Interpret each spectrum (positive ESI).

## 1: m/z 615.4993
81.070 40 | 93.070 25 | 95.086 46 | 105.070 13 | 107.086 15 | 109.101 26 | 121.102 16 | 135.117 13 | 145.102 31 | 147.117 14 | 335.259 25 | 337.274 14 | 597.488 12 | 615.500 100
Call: Ion formula C39H67O5+; adduct and structure open. Class: Glycerolipids. Estimated probability 0.99. It comes off at 6.3 min.
Peaks:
615.500: C39H67O5+ precursor
597.488: C39H65O4+ (H2O lost)
337.274: C21H37O3+
335.259: C21H35O3+
147.117: C11H15+
145.102: C11H13+
135.117: C10H15+
121.102: C9H13+
109.101: C8H13+
107.086: C8H11+
105.070: C8H9+
95.086: C7H11+
93.070: C7H9+
81.070: C6H9+

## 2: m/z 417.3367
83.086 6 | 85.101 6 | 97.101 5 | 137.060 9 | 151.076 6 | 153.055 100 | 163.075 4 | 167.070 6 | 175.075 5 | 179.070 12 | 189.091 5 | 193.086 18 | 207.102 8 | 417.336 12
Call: Ion formula C27H45O3+; adduct and structure open. Estimated probability 1.00. It comes off at 6.5 min.
Peaks:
417.336: C27H45O3+ precursor
207.102: C12H15O3+
193.086: C11H13O3+
189.091: C12H13O2+
179.070: C10H11O3+
175.075: C11H11O2+
167.070: C9H11O3+
163.075: C10H11O2+
153.055: C8H9O3+
151.076: C9H11O2+
137.060: C8H9O2+
97.101: C7H13+
85.101: C6H13+
83.086: C6H11+

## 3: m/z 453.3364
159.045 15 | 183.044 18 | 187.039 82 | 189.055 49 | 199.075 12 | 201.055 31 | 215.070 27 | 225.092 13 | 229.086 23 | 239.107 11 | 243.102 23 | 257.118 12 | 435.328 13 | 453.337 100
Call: Ion formula C30H45O3+; adduct and structure open. Class: Prenol lipids. Estimated probability 0.95. It comes off at 6.5 min.
Peaks:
453.337: C30H45O3+ precursor
435.328: C30H43O2+ (H2O lost)
257.118: C16H17O3+
243.102: C15H15O3+
239.107: C16H15O2+
229.086: C14H13O3+
225.092: C15H13O2+
215.070: C13H11O3+
201.055: C12H9O3+
199.075: C13H11O2+
189.055: C11H9O3+
187.039: C11H7O3+
183.044: C12H7O2+
159.045: C10H7O2+

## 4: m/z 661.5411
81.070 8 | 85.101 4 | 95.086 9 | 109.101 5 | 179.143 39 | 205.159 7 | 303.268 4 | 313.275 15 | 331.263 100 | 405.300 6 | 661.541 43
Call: C41H73O6+ fits the precursor and fragments; [M+H]+ of C41H72O6. Structure not assigned. It comes off at 6.9 min.
Peaks:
661.541: C41H73O6+ precursor
405.300: C25H41O4+
331.263: C22H35O2+
313.275: C19H37O3+
303.268: C21H35O+
205.159: C14H21O+
179.143: C12H19O+
109.101: C8H13+
95.086: C7H11+
85.101: C6H13+
81.070: C6H9+

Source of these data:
Source: Cucumis melo
Mass spectrometer: Q Exactive
Sample: treatment: Pseudomonas 3610; material: leaf 6
Title: bacterized plants
Tags: Bacterized plants
Repository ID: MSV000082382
